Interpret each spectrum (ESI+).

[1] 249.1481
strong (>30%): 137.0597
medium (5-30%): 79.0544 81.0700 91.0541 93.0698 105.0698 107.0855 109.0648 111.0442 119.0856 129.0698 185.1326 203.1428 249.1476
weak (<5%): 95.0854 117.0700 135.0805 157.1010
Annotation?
Likely formula C15H20O3 ([M+H]+, ion C15H21O3+). tR 3.0 min.
Peak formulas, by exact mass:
79.0544 C6H7+ loss of C9H14O3
81.0700 C6H9+ loss of C9H12O3
91.0541 C7H7+ loss of C8H14O3
93.0698 C7H9+ loss of C8H12O3
95.0854 C7H11+ loss of C8H10O3
105.0698 C8H9+ loss of C7H12O3
107.0855 C8H11+ loss of C7H10O3
109.0648 C7H9O+ loss of C8H12O2
111.0442 C6H7O2+ loss of C9H14O
117.0700 C9H9+ loss of C6H12O3
119.0856 C9H11+ loss of C6H10O3
129.0698 C10H9+ loss of C5H12O3
135.0805 C9H11O+ loss of C6H10O2
137.0597 C8H9O2+ loss of C7H12O
157.1010 C12H13+ loss of C3H8O3
185.1326 C14H17+ loss of CH2O2 + H2O
203.1428 C14H19O+ loss of CH2O2
249.1476 precursor

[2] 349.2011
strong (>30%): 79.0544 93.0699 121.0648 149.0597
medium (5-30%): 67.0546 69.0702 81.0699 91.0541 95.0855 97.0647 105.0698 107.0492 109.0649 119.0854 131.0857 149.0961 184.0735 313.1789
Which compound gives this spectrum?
The ion is C20H29O5+. tR 2.7 min.
Peak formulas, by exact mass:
67.0546 C5H7+
69.0702 C5H9+
79.0544 C6H7+
81.0699 C6H9+
91.0541 C7H7+
93.0699 C7H9+
95.0855 C7H11+
97.0647 C6H9O+
105.0698 C8H9+
107.0492 C7H7O+
109.0649 C7H9O+
119.0854 C9H11+
121.0648 C8H9O+
131.0857 C10H11+
149.0597 C9H9O2+
149.0961 C10H13O+
184.0735 C9H12O4+•
313.1789 C20H25O3+ loss of 2 H2O

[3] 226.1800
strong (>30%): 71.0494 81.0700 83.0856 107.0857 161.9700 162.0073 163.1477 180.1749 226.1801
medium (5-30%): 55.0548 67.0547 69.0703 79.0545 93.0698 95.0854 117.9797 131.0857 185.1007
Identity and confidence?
The ion is C13H24NO2+. tR 3.0 min.
Peak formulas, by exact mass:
55.0548 C4H7+ loss of C9H17NO2
67.0547 C5H7+ loss of C8H17NO2
69.0703 C5H9+ loss of C8H15NO2
71.0494 C4H7O+ loss of C9H17NO
79.0545 C6H7+ loss of C7H17NO2
81.0700 C6H9+ loss of C7H15NO2
83.0856 C6H11+ loss of C7H13NO2
93.0698 C7H9+ loss of C6H15NO2
95.0854 C7H11+ loss of C6H13NO2
107.0857 C8H11+ loss of C5H13NO2
131.0857 C10H11+ loss of C3H13NO2
163.1477 C12H19+ loss of CH5NO2
180.1749 C12H22N+ loss of CH2O2
226.1801 precursor

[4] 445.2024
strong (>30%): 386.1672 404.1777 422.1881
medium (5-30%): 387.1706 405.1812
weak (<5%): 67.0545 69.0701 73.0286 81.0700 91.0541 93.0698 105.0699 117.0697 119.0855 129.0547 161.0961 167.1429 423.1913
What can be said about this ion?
No confident match or formula. tR 3.2 min.

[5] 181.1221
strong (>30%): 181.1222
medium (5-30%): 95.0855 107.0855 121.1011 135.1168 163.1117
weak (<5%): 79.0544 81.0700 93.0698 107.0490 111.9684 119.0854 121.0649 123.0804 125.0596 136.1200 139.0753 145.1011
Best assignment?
Level 2: Dihydroactinidiolide | C11H16O2 | [M+H]+ | CC1(C)CCCC2(C)OC(=O)C=C12. tR 3.2 min.
Peak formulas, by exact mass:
79.0544 C6H7+ loss of C5H10O2
81.0700 C6H9+ loss of C5H8O2
93.0698 C7H9+ loss of C4H8O2
95.0855 C7H11+ loss of C4H6O2
107.0490 C7H7O+ loss of C4H10O
107.0855 C8H11+ loss of C3H6O2
119.0854 C9H11+ loss of C2H6O2
121.0649 C8H9O+ loss of C3H8O
121.1011 C9H13+ loss of C2H4O2
123.0804 C8H11O+ loss of C3H6O
125.0596 C7H9O2+ loss of C4H8
135.1168 C10H15+ loss of CH2O2
139.0753 C8H11O2+ loss of C3H6
145.1011 C11H13+ loss of 2 H2O
163.1117 C11H15O+ loss of H2O
181.1222 precursor

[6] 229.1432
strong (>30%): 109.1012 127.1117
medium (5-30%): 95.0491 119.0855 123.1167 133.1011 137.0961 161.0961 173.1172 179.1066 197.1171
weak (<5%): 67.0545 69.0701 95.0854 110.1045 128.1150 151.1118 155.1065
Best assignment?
Likely formula C12H20O4 ([M+H]+, ion C12H21O4+). Class: Keto acids and derivatives. tR 2.8 min.
Peak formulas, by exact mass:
95.0491 C6H7O+ loss of C6H14O3
109.1012 C8H13+ loss of C4H8O4
119.0855 C9H11+ loss of C3H10O4
123.1167 C9H15+ loss of C3H6O4
127.1117 C8H15O+ loss of C4H6O3
133.1011 C10H13+ loss of C2H8O4
137.0961 C9H13O+ loss of C3H8O3
155.1065 C9H15O2+ loss of C3H6O2
161.0961 C11H13O+ loss of CH8O3
173.1172 C9H17O3+ loss of C3H4O
179.1066 C11H15O2+ loss of CH6O2
197.1171 C11H17O3+ loss of CH4O

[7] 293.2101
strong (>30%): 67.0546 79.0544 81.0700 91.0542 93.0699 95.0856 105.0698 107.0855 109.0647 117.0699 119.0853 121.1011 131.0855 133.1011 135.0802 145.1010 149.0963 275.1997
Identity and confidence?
The ion is best explained as C18H29O3+. tR 2.9 min.
Peak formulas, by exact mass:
67.0546 C5H7+
79.0544 C6H7+
81.0700 C6H9+
91.0542 C7H7+
93.0699 C7H9+
95.0856 C7H11+ loss of C11H18O3
105.0698 C8H9+ loss of C10H20O3
107.0855 C8H11+ loss of C10H18O3
109.0647 C7H9O+ loss of C11H20O2
117.0699 C9H9+ loss of C9H20O3
119.0853 C9H11+ loss of C9H18O3
121.1011 C9H13+ loss of C9H16O3
131.0855 C10H11+ loss of C8H18O3
133.1011 C10H13+ loss of C8H16O3
135.0802 C9H11O+ loss of C9H18O2
145.1010 C11H13+ loss of C7H16O3
149.0963 C10H13O+ loss of C8H16O2
275.1997 C18H27O2+ loss of H2O

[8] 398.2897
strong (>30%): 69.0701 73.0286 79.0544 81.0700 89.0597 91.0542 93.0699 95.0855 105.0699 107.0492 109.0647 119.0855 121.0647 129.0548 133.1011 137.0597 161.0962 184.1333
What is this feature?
The ion is C22H40NO5+. tR 3.1 min.
Peak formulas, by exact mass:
69.0701 C5H9+
73.0286 C3H5O2+
79.0544 C6H7+
81.0700 C6H9+
91.0542 C7H7+
93.0699 C7H9+
95.0855 C7H11+
105.0699 C8H9+
107.0492 C7H7O+
109.0647 C7H9O+
119.0855 C9H11+
121.0647 C8H9O+
129.0548 C6H9O3+
133.1011 C10H13+
137.0597 C8H9O2+
161.0962 C11H13O+
184.1333 C10H18NO2+

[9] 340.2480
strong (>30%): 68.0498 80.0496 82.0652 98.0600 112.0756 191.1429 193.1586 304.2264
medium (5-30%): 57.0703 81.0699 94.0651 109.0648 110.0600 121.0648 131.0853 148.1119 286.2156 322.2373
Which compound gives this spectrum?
Likely formula C19H33NO4 ([M+H]+, ion C19H34NO4+). tR 3.0 min.
Peak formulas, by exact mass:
57.0703 C4H9+
68.0498 C4H6N+
80.0496 C5H6N+
81.0699 C6H9+
82.0652 C5H8N+
94.0651 C6H8N+
98.0600 C5H8NO+
109.0648 C7H9O+
110.0600 C6H8NO+
112.0756 C6H10NO+
121.0648 C8H9O+
131.0853 C10H11+
148.1119 C10H14N+ loss of C9H20O4
191.1429 C13H19O+ loss of C6H15NO3
193.1586 C13H21O+ loss of C6H13NO3
286.2156 C19H28NO+ loss of 3 H2O
304.2264 C19H30NO2+ loss of 2 H2O
322.2373 C19H32NO3+ loss of H2O

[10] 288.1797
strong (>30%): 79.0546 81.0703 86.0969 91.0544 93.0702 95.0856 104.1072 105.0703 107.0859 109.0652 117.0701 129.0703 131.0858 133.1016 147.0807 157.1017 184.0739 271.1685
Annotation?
Best formula C14H25NO5 as [M+H]+; not identified further. tR 2.7 min.
Peak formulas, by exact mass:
79.0546 C6H7+
81.0703 C6H9+
86.0969 C5H12N+
91.0544 C7H7+ loss of C7H19NO5
93.0702 C7H9+ loss of C7H17NO5
95.0856 C7H11+ loss of C7H15NO5
104.1072 C5H14NO+ loss of C9H12O4
105.0703 C8H9+ loss of C6H17NO5
107.0859 C8H11+ loss of C6H15NO5
109.0652 C7H9O+ loss of C7H17NO4
117.0701 C9H9+ loss of C5H17NO5
129.0703 C10H9+ loss of C4H17NO5
131.0858 C10H11+ loss of C4H15NO5
133.1016 C10H13+ loss of C4H13NO5
147.0807 C10H11O+ loss of C4H15NO4
157.1017 C12H13+ loss of C2H13NO5
184.0739 C9H12O4+•

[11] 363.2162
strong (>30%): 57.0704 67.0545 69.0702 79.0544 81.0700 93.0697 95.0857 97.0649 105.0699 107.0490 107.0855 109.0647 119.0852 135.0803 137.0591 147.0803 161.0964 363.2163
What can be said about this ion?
Ion C21H31O5+; neutral C21H30O5, RDBE 7; structure open. tR 2.9 min.
Peak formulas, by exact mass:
57.0704 C4H9+
67.0545 C5H7+
69.0702 C5H9+
79.0544 C6H7+
81.0700 C6H9+
93.0697 C7H9+
95.0857 C7H11+
97.0649 C6H9O+
105.0699 C8H9+
107.0490 C7H7O+
107.0855 C8H11+
109.0647 C7H9O+
119.0852 C9H11+
135.0803 C9H11O+
137.0591 C8H9O2+
147.0803 C10H11O+
161.0964 C11H13O+
363.2163 precursor

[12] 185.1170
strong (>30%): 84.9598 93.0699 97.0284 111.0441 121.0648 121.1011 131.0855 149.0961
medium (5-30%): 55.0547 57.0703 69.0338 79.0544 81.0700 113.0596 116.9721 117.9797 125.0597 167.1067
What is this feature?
Likely formula C10H16O3 ([M+H]+, ion C10H17O3+). tR 3.1 min.
Peak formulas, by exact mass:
55.0547 C4H7+ loss of C6H10O3
57.0703 C4H9+ loss of C6H8O3
69.0338 C4H5O+ loss of C6H12O2
79.0544 C6H7+ loss of C4H10O3
81.0700 C6H9+ loss of C4H8O3
93.0699 C7H9+ loss of C3H8O3
97.0284 C5H5O2+ loss of C5H12O
111.0441 C6H7O2+ loss of C4H10O
113.0596 C6H9O2+ loss of C4H8O
121.0648 C8H9O+ loss of C2H8O2
121.1011 C9H13+ loss of CH2O2 + H2O
125.0597 C7H9O2+ loss of C3H8O
131.0855 C10H11+ loss of 3 H2O
149.0961 C10H13O+ loss of 2 H2O
167.1067 C10H15O2+ loss of H2O

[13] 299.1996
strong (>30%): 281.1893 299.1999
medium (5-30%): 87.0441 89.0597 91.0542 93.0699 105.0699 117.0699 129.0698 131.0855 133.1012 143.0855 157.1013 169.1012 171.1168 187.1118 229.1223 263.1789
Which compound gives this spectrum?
The ion is C20H27O2+. tR 3.2 min.
Peak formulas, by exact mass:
87.0441 C4H7O2+
91.0542 C7H7+
93.0699 C7H9+
105.0699 C8H9+ loss of C12H18O2
117.0699 C9H9+ loss of C11H18O2
129.0698 C10H9+ loss of C10H18O2
131.0855 C10H11+ loss of C10H16O2
133.1012 C10H13+ loss of C10H14O2
143.0855 C11H11+ loss of C9H16O2
157.1013 C12H13+ loss of C8H14O2
169.1012 C13H13+ loss of C7H14O2
171.1168 C13H15+ loss of C7H12O2
187.1118 C13H15O+ loss of C7H12O
229.1223 C15H17O2+ loss of C5H10
263.1789 C20H23+ loss of 2 H2O
281.1893 C20H25O+ loss of H2O
299.1999 precursor

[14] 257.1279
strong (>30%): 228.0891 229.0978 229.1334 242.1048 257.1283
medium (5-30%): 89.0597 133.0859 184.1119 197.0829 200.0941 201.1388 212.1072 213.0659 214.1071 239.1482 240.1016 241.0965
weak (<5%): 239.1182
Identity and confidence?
The ion is C15H17N2O2+. tR 3.0 min.
Peak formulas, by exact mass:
184.1119 C13H14N+ loss of C2H3NO2
200.0941 C12H12N2O+•
201.1388 C13H17N2+ loss of C2O2
212.1072 C14H14NO+ loss of CH3NO
213.0659 C12H9N2O2+ loss of C3H8
228.0891 C13H12N2O2+•
229.0978 C13H13N2O2+ loss of C2H4
229.1334 C14H17N2O+ loss of CO
239.1182 C15H15N2O+ loss of H2O
240.1016 C15H14NO2+ loss of NH3
241.0965 C14H13N2O2+ loss of CH4
242.1048 C14H14N2O2+•
257.1283 precursor

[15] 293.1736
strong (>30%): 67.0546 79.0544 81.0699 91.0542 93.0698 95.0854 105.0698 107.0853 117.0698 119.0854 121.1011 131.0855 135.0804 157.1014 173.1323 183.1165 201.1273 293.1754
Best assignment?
The ion is C17H25O4+. tR 3.1 min.
Peak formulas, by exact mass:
67.0546 C5H7+
79.0544 C6H7+
81.0699 C6H9+
91.0542 C7H7+
93.0698 C7H9+
95.0854 C7H11+ loss of C10H14O4
105.0698 C8H9+ loss of C9H16O4
107.0853 C8H11+ loss of C9H14O4
117.0698 C9H9+ loss of C8H16O4
119.0854 C9H11+ loss of C8H14O4
121.1011 C9H13+ loss of C8H12O4
131.0855 C10H11+ loss of C7H14O4
135.0804 C9H11O+ loss of C8H14O3
157.1014 C12H13+ loss of C5H12O4
173.1323 C13H17+ loss of C4H8O4
183.1165 C14H15+ loss of C3H10O4
201.1273 C14H17O+ loss of C3H8O3
293.1754 precursor

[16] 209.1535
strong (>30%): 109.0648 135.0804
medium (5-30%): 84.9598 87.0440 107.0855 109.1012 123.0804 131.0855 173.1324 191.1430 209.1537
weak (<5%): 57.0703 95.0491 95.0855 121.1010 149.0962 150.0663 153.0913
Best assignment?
The ion is C13H21O2+. tR 2.7 min.
Peak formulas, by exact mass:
87.0440 C4H7O2+ loss of C9H14
95.0491 C6H7O+ loss of C7H14O
107.0855 C8H11+ loss of C5H10O2
109.0648 C7H9O+ loss of C6H12O
109.1012 C8H13+ loss of C5H8O2
123.0804 C8H11O+ loss of C5H10O
131.0855 C10H11+ loss of C3H10O2
135.0804 C9H11O+ loss of C4H10O
149.0962 C10H13O+ loss of C3H8O
173.1324 C13H17+ loss of 2 H2O
191.1430 C13H19O+ loss of H2O
209.1537 precursor

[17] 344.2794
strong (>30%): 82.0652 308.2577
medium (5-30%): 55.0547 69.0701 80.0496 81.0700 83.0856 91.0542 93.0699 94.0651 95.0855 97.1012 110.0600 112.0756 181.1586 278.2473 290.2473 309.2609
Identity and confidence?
The ion is C19H38NO4+. tR 3.0 min.
Peak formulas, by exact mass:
55.0547 C4H7+
69.0701 C5H9+
80.0496 C5H6N+
81.0700 C6H9+
82.0652 C5H8N+
83.0856 C6H11+
91.0542 C7H7+
93.0699 C7H9+
94.0651 C6H8N+
95.0855 C7H11+
97.1012 C7H13+
110.0600 C6H8NO+
112.0756 C6H10NO+
181.1586 C12H21O+ loss of C7H17NO3
278.2473 C18H32NO+ loss of CH6O3
290.2473 C19H32NO+ loss of 3 H2O
308.2577 C19H34NO2+ loss of 2 H2O

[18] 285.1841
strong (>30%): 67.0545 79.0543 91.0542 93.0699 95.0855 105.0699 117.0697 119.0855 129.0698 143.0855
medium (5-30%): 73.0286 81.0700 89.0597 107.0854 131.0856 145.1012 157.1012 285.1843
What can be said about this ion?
The ion is C19H25O2+. tR 3.2 min.
Peak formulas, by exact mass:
67.0545 C5H7+
73.0286 C3H5O2+
79.0543 C6H7+
81.0700 C6H9+
91.0542 C7H7+ loss of C12H18O2
93.0699 C7H9+ loss of C12H16O2
95.0855 C7H11+ loss of C12H14O2
105.0699 C8H9+ loss of C11H16O2
107.0854 C8H11+ loss of C11H14O2
117.0697 C9H9+ loss of C10H16O2
119.0855 C9H11+ loss of C10H14O2
129.0698 C10H9+ loss of C9H16O2
131.0856 C10H11+ loss of C9H14O2
143.0855 C11H11+ loss of C8H14O2
145.1012 C11H13+ loss of C8H12O2
157.1012 C12H13+ loss of C7H12O2
285.1843 precursor

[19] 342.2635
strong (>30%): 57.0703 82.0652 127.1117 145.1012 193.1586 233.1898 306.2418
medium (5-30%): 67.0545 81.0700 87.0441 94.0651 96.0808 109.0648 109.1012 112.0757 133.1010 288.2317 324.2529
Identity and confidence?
The ion is C19H36NO4+. tR 2.9 min.
Peak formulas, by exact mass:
57.0703 C4H9+
67.0545 C5H7+
81.0700 C6H9+
82.0652 C5H8N+
87.0441 C4H7O2+
94.0651 C6H8N+
96.0808 C6H10N+
109.0648 C7H9O+
109.1012 C8H13+
112.0757 C6H10NO+
127.1117 C8H15O+
133.1010 C10H13+
145.1012 C11H13+ loss of C8H23NO4
193.1586 C13H21O+ loss of C6H15NO3
233.1898 C16H25O+ loss of C3H11NO3
288.2317 C19H30NO+ loss of 3 H2O
306.2418 C19H32NO2+ loss of 2 H2O
324.2529 C19H34NO3+ loss of H2O

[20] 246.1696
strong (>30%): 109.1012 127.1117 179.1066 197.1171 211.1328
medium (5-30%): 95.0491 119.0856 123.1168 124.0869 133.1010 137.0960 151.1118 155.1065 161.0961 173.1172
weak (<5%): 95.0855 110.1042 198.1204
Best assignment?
The ion is C12H24NO4+. tR 2.8 min.
Peak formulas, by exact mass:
95.0491 C6H7O+ loss of C6H17NO3
95.0855 C7H11+ loss of C5H13NO4
109.1012 C8H13+ loss of C4H11NO4
119.0856 C9H11+ loss of C3H13NO4
123.1168 C9H15+ loss of C3H9NO4
127.1117 C8H15O+ loss of C4H9NO3
133.1010 C10H13+ loss of C2H11NO4
137.0960 C9H13O+ loss of C3H11NO3
151.1118 C10H15O+ loss of C2H9NO3
155.1065 C9H15O2+ loss of C3H9NO2
161.0961 C11H13O+ loss of CH11NO3
173.1172 C9H17O3+ loss of C3H7NO
179.1066 C11H15O2+ loss of CH9NO2
197.1171 C11H17O3+ loss of CH7NO
211.1328 C12H19O3+ loss of H2O + NH3

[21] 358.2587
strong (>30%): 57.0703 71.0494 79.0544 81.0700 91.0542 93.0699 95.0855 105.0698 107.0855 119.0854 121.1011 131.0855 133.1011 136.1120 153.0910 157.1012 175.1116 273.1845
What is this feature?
The ion is C19H36NO5+. tR 3.2 min.
Peak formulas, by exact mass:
57.0703 C4H9+
71.0494 C4H7O+
79.0544 C6H7+
81.0700 C6H9+
91.0542 C7H7+
93.0699 C7H9+
95.0855 C7H11+
105.0698 C8H9+
107.0855 C8H11+
119.0854 C9H11+
121.1011 C9H13+
131.0855 C10H11+
133.1011 C10H13+
153.0910 C9H13O2+
157.1012 C12H13+
175.1116 C12H15O+ loss of C7H21NO4
273.1845 C18H25O2+ loss of CH11NO3

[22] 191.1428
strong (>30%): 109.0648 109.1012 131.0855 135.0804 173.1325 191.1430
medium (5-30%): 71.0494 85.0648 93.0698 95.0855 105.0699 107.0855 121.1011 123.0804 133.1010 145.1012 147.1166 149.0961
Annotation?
The ion is C13H19O+. tR 2.7 min.
Peak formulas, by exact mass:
71.0494 C4H7O+ loss of C9H12
85.0648 C5H9O+ loss of C8H10
93.0698 C7H9+ loss of C6H10O
95.0855 C7H11+ loss of C6H8O
105.0699 C8H9+ loss of C5H10O
107.0855 C8H11+ loss of C5H8O
109.0648 C7H9O+ loss of C6H10
109.1012 C8H13+ loss of C5H6O
121.1011 C9H13+ loss of C4H6O
123.0804 C8H11O+ loss of C5H8
131.0855 C10H11+ loss of C3H8O
133.1010 C10H13+ loss of C3H6O
135.0804 C9H11O+ loss of C4H8
145.1012 C11H13+ loss of C2H6O
147.1166 C11H15+ loss of C2H4O
149.0961 C10H13O+ loss of C3H6
173.1325 C13H17+ loss of H2O
191.1430 precursor

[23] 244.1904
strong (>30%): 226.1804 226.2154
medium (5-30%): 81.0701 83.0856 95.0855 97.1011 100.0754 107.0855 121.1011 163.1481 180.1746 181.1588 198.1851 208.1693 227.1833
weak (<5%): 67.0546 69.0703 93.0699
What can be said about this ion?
Likely formula C13H25NO3 ([M+H]+, ion C13H26NO3+). tR 3.0 min.
Peak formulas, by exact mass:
81.0701 C6H9+ loss of C7H17NO3
83.0856 C6H11+ loss of C7H15NO3
95.0855 C7H11+ loss of C6H15NO3
97.1011 C7H13+ loss of C6H13NO3
100.0754 C5H10NO+ loss of C8H16O2
107.0855 C8H11+ loss of C5H15NO3
121.1011 C9H13+ loss of C4H13NO3
163.1481 C12H19+ loss of CH7NO3
180.1746 C12H22N+ loss of CH2O2 + H2O
181.1588 C12H21O+ loss of CH5NO2
198.1851 C12H24NO+ loss of CH2O2
208.1693 C13H22NO+ loss of 2 H2O
226.1804 C13H24NO2+ loss of H2O
Structure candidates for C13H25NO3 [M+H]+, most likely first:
13-amino-13-oxotridecanoic acid, NC(=O)CCCCCCCCCCCC(=O)O (in silico): 21%
other: 79%

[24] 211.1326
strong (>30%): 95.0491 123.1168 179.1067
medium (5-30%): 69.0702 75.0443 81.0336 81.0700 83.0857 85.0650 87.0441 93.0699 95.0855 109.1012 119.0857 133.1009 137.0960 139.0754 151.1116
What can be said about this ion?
The ion is C12H19O3+. May be an in-source fragment of scan 20. tR 2.8 min.
Peak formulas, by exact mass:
69.0702 C5H9+ loss of C7H10O3
75.0443 C3H7O2+ loss of C9H12O
81.0336 C5H5O+ loss of C7H14O2
81.0700 C6H9+ loss of C6H10O3
83.0857 C6H11+ loss of C6H8O3
85.0650 C5H9O+ loss of C7H10O2
87.0441 C4H7O2+ loss of C8H12O
93.0699 C7H9+ loss of C5H10O3
95.0491 C6H7O+ loss of C6H12O2
95.0855 C7H11+ loss of C5H8O3
109.1012 C8H13+ loss of C4H6O3
119.0857 C9H11+ loss of C3H8O3
123.1168 C9H15+ loss of C3H4O3
133.1009 C10H13+ loss of C2H6O3
137.0960 C9H13O+ loss of C3H6O2
139.0754 C8H11O2+ loss of C4H8O
151.1116 C10H15O+ loss of C2H4O2
179.1067 C11H15O2+ loss of CH4O

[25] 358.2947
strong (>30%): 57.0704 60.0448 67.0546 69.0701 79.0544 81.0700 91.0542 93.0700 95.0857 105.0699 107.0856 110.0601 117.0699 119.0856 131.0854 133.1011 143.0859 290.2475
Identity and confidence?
Tentative composition C20H40NO4+. tR 2.9 min.
Peak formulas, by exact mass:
57.0704 C4H9+
60.0448 C2H6NO+
67.0546 C5H7+
69.0701 C5H9+
79.0544 C6H7+
81.0700 C6H9+
91.0542 C7H7+
93.0700 C7H9+
95.0857 C7H11+
105.0699 C8H9+
107.0856 C8H11+
110.0601 C6H8NO+
117.0699 C9H9+
119.0856 C9H11+
131.0854 C10H11+
133.1011 C10H13+
143.0859 C11H11+
290.2475 C19H32NO+ loss of CH8O3

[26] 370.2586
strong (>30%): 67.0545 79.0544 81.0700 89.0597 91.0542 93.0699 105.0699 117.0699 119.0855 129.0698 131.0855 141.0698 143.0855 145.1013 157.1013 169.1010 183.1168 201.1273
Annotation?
The ion is C20H36NO5+. tR 3.1 min.
Peak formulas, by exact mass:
67.0545 C5H7+
79.0544 C6H7+
81.0700 C6H9+
91.0542 C7H7+
93.0699 C7H9+
105.0699 C8H9+
117.0699 C9H9+
119.0855 C9H11+
129.0698 C10H9+
131.0855 C10H11+
141.0698 C11H9+
143.0855 C11H11+
145.1013 C11H13+
157.1013 C12H13+
169.1010 C13H13+
183.1168 C14H15+ loss of C6H21NO5
201.1273 C14H17O+ loss of C6H19NO4

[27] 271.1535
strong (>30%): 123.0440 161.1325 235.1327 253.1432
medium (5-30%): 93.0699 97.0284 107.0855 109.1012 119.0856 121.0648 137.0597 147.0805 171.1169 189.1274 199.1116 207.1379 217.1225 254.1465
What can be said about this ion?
The ion is C14H23O5+. tR 2.9 min.
Peak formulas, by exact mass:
93.0699 C7H9+ loss of C7H14O5
97.0284 C5H5O2+ loss of C9H18O3
107.0855 C8H11+ loss of C6H12O5
109.1012 C8H13+ loss of C6H10O5
119.0856 C9H11+ loss of C5H12O5
121.0648 C8H9O+ loss of C6H14O4
123.0440 C7H7O2+ loss of C7H16O3
137.0597 C8H9O2+ loss of C6H14O3
147.0805 C10H11O+ loss of C4H12O4
161.1325 C12H17+ loss of C2H6O5
171.1169 C13H15+ loss of CH8O5
189.1274 C13H17O+ loss of CH6O4
199.1116 C14H15O+ loss of H8O4
207.1379 C13H19O2+ loss of CH2O2 + H2O
217.1225 C14H17O2+ loss of 3 H2O
235.1327 C14H19O3+ loss of 2 H2O
253.1432 C14H21O4+ loss of H2O

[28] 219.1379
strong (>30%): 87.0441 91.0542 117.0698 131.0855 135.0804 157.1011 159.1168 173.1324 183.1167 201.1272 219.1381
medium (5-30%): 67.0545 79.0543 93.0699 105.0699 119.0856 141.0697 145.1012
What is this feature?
The ion is C14H19O2+. tR 3.1 min.
Peak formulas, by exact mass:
67.0545 C5H7+ loss of C9H12O2
79.0543 C6H7+ loss of C8H12O2
87.0441 C4H7O2+ loss of C10H12
91.0542 C7H7+ loss of C7H12O2
93.0699 C7H9+ loss of C7H10O2
105.0699 C8H9+ loss of C6H10O2
117.0698 C9H9+ loss of C5H10O2
119.0856 C9H11+ loss of C5H8O2
131.0855 C10H11+ loss of C4H8O2
135.0804 C9H11O+ loss of C5H8O
141.0697 C11H9+ loss of C3H10O2
145.1012 C11H13+ loss of C3H6O2
157.1011 C12H13+ loss of C2H6O2
159.1168 C12H15+ loss of C2H4O2
173.1324 C13H17+ loss of CH2O2
183.1167 C14H15+ loss of 2 H2O
201.1272 C14H17O+ loss of H2O
219.1381 precursor

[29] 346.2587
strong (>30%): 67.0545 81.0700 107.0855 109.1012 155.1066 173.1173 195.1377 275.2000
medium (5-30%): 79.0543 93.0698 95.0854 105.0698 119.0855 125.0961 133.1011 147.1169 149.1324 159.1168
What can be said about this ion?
Likely formula C18H32O5 ([M+NH4]+, ion C18H36NO5+). tR 2.9 min.
Peak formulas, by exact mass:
67.0545 C5H7+
79.0543 C6H7+
81.0700 C6H9+
93.0698 C7H9+
95.0854 C7H11+
105.0698 C8H9+
107.0855 C8H11+
109.1012 C8H13+
119.0855 C9H11+
125.0961 C8H13O+
133.1011 C10H13+
147.1169 C11H15+ loss of C7H21NO5
149.1324 C11H17+ loss of C7H19NO5
155.1066 C9H15O2+ loss of C9H21NO3
159.1168 C12H15+ loss of C6H21NO5
173.1173 C9H17O3+ loss of C9H19NO2
275.2000 C18H27O2+ loss of H9NO3

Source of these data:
Source given for the study: environmental samples
Instrument: Q Exactive
Preparation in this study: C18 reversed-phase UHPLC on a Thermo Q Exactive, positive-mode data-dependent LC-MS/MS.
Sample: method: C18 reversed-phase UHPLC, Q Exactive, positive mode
Data set: EMP 500 Metabolomics
Keywords: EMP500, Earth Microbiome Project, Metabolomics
